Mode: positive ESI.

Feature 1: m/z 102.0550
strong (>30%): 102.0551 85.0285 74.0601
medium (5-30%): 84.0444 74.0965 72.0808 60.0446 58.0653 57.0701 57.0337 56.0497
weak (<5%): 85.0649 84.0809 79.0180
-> Ion C4H8NO2+, likely [M+H]+ of C4H7NO2; structure open. Confidence 0.84. RT 2.5 min.
Fragment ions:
- 102.0551 precursor
- 85.0285 C4H5O2+ (NH3 lost)
- 84.0444 C4H6NO+ (H2O lost)
- 74.0601 C3H8NO+ (CO lost)
- 60.0446 C2H6NO+ (C2H2O lost)
- 58.0653 C3H8N+ (CO2 lost)
- 57.0337 C3H5O+ (CH3NO lost)
- 56.0497 C3H6N+ (CH2O2 lost)
Possible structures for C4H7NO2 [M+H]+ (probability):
- 13% Homoserine lactone, NC1CCOC1=O
- 4% 4-aminooxolan-2-one, NC1COC(=O)C1
- 3% Acetoacetamide, CC(=O)CC(N)=O
- 3% 5-aminooxolan-2-one, NC1CCC(=O)O1
- 77% other

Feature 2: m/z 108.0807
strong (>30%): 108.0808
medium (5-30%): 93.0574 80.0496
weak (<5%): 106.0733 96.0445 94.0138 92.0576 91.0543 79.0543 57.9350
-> Ion C7H10N+, likely [M+H]+ of C7H9N; structure open. Confidence 1.00. RT 4.7 min.
Fragment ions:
- 108.0808 precursor
- 93.0574 C6H7N+•
- 91.0543 C7H7+ (NH3 lost)
- 80.0496 C5H6N+ (C2H4 lost)
- 79.0543 C6H7+ (CH3N lost)
Possible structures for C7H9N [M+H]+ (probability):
- 25% o-Toluidine, Cc1ccccc1N
- 6% 4-Methylaniline, Cc1ccc(N)cc1
- 69% other

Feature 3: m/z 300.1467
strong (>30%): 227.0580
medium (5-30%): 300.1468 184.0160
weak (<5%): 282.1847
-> Metoclopramide, CCN(CC)CCNC(=O)c1cc(Cl)c(N)cc1OC; C14H22ClN3O2, [M+H]+. No standard was run. Class: Benzene and substituted derivatives. Confidence 0.96. RT 0.7 min.
Fragment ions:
- 300.1468 precursor
- 227.0580 C10H12ClN2O2+ (piece *CCNC(=O)c1cc(Cl)c(N)cc1OC)
- 184.0160 C8H7ClNO2+ (piece *C(=O)c1cc(Cl)c(N)cc1OC)
Possible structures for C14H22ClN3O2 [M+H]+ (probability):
- 96% Metoclopramide, CCN(CC)CCNC(=O)c1cc(Cl)c(N)cc1OC
- 4% other

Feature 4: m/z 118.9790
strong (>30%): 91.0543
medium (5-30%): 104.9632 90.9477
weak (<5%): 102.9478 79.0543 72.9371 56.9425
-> Unassigned. RT 6.0 min.

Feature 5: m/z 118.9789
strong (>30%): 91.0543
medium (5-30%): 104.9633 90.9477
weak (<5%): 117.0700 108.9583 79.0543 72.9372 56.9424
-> Unassigned. RT 7.6 min.

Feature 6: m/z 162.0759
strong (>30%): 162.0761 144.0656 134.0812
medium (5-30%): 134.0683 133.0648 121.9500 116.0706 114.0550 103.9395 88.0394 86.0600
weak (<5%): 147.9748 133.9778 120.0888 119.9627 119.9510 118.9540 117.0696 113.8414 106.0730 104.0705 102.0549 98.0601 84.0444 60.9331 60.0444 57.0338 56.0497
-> Ion C6H12NO4+, likely [M+H]+ of C6H11NO4; structure open. Confidence 0.75. RT 0.8 min.
Fragment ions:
- 162.0761 precursor
- 144.0656 C6H10NO3+ (H2O lost)
- 134.0812 C5H12NO3+ (CO lost)
- 116.0706 C5H10NO2+ (CH2O2 lost)
- 114.0550 C5H8NO2+ (CH4O2 lost)
- 88.0394 C3H6NO2+ (C3H6O2 lost)
- 86.0600 C4H8NO+ (C2H4O3 lost)
- 57.0338 C3H5O+

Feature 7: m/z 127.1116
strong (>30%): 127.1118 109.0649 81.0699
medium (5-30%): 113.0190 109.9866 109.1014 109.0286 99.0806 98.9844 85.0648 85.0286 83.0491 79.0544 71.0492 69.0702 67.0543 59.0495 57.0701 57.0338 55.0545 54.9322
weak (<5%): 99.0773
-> Composition C8H15O+; not identified further. Confidence 1.00. RT 6.2 min.
Fragment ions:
- 127.1118 precursor
- 109.1014 C8H13+ (H2O lost)
- 99.0806 C6H11O+ (C2H4 lost)
- 85.0648 C5H9O+ (C3H6 lost)
- 83.0491 C5H7O+ (C3H8 lost)
- 81.0699 C6H9+ (C2H6O lost)
- 79.0544 C6H7+ (C2H8O lost)
- 71.0492 C4H7O+ (C4H8 lost)
- 69.0702 C5H9+ (C3H6O lost)
- 67.0543 C5H7+ (C3H8O lost)
- 59.0495 C3H7O+ (C5H8 lost)
- 57.0701 C4H9+ (C4H6O lost)
- 57.0338 C3H5O+ (C5H10 lost)
- 55.0545 C4H7+ (C4H8O lost)

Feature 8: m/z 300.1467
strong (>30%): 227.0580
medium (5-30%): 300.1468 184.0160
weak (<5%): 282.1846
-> Metoclopramide, CCN(CC)CCNC(=O)c1cc(Cl)c(N)cc1OC; C14H22ClN3O2, [M+H]+. No standard was run. Class: Benzene and substituted derivatives. Confidence 0.96. RT 1.3 min.
Fragment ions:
- 300.1468 precursor
- 227.0580 C10H12ClN2O2+ (piece *CCNC(=O)c1cc(Cl)c(N)cc1OC)
- 184.0160 C8H7ClNO2+ (piece *C(=O)c1cc(Cl)c(N)cc1OC)
Possible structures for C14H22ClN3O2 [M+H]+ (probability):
- 96% Metoclopramide, CCN(CC)CCNC(=O)c1cc(Cl)c(N)cc1OC
- 4% other

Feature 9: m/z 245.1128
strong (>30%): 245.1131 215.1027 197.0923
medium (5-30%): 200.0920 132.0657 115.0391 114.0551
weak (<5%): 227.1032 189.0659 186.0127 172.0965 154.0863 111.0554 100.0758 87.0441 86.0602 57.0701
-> Formula only (level 4): C10H16N2O5, [M+H]+. RT 0.9 min.
Fragment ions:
- 245.1131 precursor
- 215.1027 C9H15N2O4+ (CH2O lost)
- 200.0920 C9H14NO4+ (CH3NO lost)
- 197.0923 C9H13N2O3+ (CH4O2 lost)
- 132.0657 C5H10NO3+
- 115.0391 C5H7O3+
- 114.0551 C5H8NO2+

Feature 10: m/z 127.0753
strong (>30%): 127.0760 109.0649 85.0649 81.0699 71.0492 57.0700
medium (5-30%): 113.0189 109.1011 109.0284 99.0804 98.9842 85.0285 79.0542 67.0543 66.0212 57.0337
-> Composition C7H11O2+; not identified further. Confidence 1.00. RT 0.4 min.
Fragment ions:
- 127.0760 precursor
- 109.0649 C7H9O+ (H2O lost)
- 99.0804 C6H11O+ (CO lost)
- 85.0649 C5H9O+ (C2H2O lost)
- 85.0285 C4H5O2+ (C3H6 lost)
- 81.0699 C6H9+ (CH2O2 lost)
- 79.0542 C6H7+ (CH4O2 lost)
- 71.0492 C4H7O+ (C3H4O lost)
- 67.0543 C5H7+ (C2H4O2 lost)
- 57.0700 C4H9+ (C3H2O2 lost)
- 57.0337 C3H5O+ (C4H6O lost)

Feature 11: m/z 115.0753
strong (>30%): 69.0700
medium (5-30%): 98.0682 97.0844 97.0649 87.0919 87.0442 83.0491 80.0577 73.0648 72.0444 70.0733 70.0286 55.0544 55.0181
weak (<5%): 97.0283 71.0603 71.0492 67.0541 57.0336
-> Ion C6H11O2+, likely [M+H]+ of C6H10O2; structure open. Confidence 0.97. RT 0.8 min.
Fragment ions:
- 97.0649 C6H9O+ (H2O lost)
- 87.0442 C4H7O2+ (C2H4 lost)
- 83.0491 C5H7O+ (CH4O lost)
- 73.0648 C4H9O+ (C2H2O lost)
- 71.0492 C4H7O+ (C2H4O lost)
- 69.0700 C5H9+ (CH2O2 lost)
- 67.0541 C5H7+ (CH4O2 lost)
- 57.0336 C3H5O+ (C3H6O lost)
- 55.0544 C4H7+ (C2H4O2 lost)
- 55.0181 C3H3O+ (C3H8O lost)
Possible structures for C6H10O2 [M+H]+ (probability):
- 26% Caprolactone, O=C1CCCCCO1
- 9% 3-hexenoic acid, CCC=CCC(=O)O
- 4% 5-Hexanolide, CC1CCCC(=O)O1
- 4% 4-Methyl-2-pentenoic acid, CC(C)C=CC(=O)O
- 57% other

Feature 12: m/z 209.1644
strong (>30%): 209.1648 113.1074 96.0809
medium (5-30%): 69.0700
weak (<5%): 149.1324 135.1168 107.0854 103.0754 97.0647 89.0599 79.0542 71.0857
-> Composition C12H21N2O+; not identified further. Confidence 0.99. RT 9.0 min.
Fragment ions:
- 209.1648 precursor
- 113.1074 C6H13N2+ (C6H8O lost)
- 96.0809 C6H10N+
- 69.0700 C5H9+
Possible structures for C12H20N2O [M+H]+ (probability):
- 12% 1-(3,4,5,6-tetrahydro-2H-azepin-7-yl)azepan-2-one, O=C1CCCCCN1C1=NCCCCC1
- 88% other

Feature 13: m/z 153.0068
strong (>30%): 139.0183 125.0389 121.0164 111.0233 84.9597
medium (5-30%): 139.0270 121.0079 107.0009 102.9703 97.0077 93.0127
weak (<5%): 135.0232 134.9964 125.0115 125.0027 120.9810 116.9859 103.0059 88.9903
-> No annotation. RT 1.6 min.

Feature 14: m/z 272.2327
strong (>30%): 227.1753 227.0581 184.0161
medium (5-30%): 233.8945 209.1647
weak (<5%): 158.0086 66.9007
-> Unassigned. RT 9.0 min.

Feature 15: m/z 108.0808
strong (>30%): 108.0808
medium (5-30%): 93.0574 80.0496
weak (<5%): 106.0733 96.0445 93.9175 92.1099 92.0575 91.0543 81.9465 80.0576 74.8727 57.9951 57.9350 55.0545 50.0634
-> Ion C7H10N+, likely [M+H]+ of C7H9N; structure open. Confidence 0.98. RT 4.2 min.
Fragment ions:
- 108.0808 precursor
- 93.0574 C6H7N+•
- 91.0543 C7H7+ (NH3 lost)
- 80.0496 C5H6N+ (C2H4 lost)
- 55.0545 C4H7+ (C3H3N lost)
Possible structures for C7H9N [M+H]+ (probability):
- 24% o-Toluidine, Cc1ccccc1N
- 6% 4-Methylaniline, Cc1ccc(N)cc1
- 70% other

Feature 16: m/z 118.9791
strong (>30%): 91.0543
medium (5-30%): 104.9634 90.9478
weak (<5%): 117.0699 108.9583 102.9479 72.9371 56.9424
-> Unassigned. RT 5.1 min.

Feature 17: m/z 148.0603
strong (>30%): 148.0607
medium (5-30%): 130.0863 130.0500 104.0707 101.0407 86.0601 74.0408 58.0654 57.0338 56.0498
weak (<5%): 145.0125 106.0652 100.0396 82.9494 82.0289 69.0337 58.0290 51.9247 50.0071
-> No annotation. RT 3.3 min.

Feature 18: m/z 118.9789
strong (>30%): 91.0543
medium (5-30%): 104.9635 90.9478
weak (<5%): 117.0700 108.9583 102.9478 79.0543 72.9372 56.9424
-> Unknown. RT 8.7 min.

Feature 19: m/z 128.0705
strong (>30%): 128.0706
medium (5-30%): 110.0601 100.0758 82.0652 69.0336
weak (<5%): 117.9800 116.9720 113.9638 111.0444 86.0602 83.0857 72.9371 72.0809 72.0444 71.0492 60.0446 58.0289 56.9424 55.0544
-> Level 3: related to the [M+H-H2O]+ ion of 5-aminolevulinic acid, NCC(=O)CCC(=O)O, with +CH2 (+14.0157 Da). Ion formula C6H10NO2+. The link is tentative. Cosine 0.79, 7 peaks. RT 2.4 min.
Fragment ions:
- 128.0706 precursor
- 111.0444 C6H7O2+ (NH3 lost)
- 110.0601 C6H8NO+ (H2O lost)
- 100.0758 C5H10NO+ (CO lost)
- 86.0602 C4H8NO+ (C2H2O lost)
- 82.0652 C5H8N+ (CH2O2 lost)
- 72.0809 C4H10N+ (C2O2 lost)
- 72.0444 C3H6NO+ (C3H4O lost)
- 69.0336 C4H5O+ (C2H5NO lost)
- 60.0446 C2H6NO+ (C4H4O lost)

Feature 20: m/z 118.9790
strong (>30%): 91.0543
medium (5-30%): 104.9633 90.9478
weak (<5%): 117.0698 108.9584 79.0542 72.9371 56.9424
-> Unassigned. RT 7.8 min.

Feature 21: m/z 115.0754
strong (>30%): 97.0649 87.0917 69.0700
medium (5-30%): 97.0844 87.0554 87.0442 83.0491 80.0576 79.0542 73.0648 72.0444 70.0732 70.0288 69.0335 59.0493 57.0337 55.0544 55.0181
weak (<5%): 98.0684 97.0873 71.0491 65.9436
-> Ion C6H11O2+, likely [M+H]+ of C6H10O2; structure open. Confidence 0.97. RT 0.2 min.
Fragment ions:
- 97.0649 C6H9O+ (H2O lost)
- 87.0442 C4H7O2+ (C2H4 lost)
- 83.0491 C5H7O+ (CH4O lost)
- 79.0542 C6H7+ (2 H2O lost)
- 73.0648 C4H9O+ (C2H2O lost)
- 71.0491 C4H7O+ (C2H4O lost)
- 69.0700 C5H9+ (CH2O2 lost)
- 69.0335 C4H5O+ (C2H6O lost)
- 59.0493 C3H7O+ (C3H4O lost)
- 57.0337 C3H5O+ (C3H6O lost)
- 55.0544 C4H7+ (C2H4O2 lost)
- 55.0181 C3H3O+ (C3H8O lost)
Possible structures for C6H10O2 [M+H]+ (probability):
- 26% Caprolactone, O=C1CCCCCO1
- 9% 3-hexenoic acid, CCC=CCC(=O)O
- 4% 5-Hexanolide, CC1CCCC(=O)O1
- 4% 4-Methyl-2-pentenoic acid, CC(C)C=CC(=O)O
- 57% other

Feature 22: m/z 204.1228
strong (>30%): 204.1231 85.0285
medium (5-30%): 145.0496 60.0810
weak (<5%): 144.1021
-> Composition C9H18NO4+; not identified further. Class: Carboxylic acids and derivatives. Confidence 1.00. RT 2.2 min.
Fragment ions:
- 204.1231 precursor
- 145.0496 C6H9O4+ (C3H9N lost)
- 144.1021 C7H14NO2+ (C2H4O2 lost)
- 85.0285 C4H5O2+
- 60.0810 C3H10N+

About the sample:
MS platform: Q Exactive HF
Sample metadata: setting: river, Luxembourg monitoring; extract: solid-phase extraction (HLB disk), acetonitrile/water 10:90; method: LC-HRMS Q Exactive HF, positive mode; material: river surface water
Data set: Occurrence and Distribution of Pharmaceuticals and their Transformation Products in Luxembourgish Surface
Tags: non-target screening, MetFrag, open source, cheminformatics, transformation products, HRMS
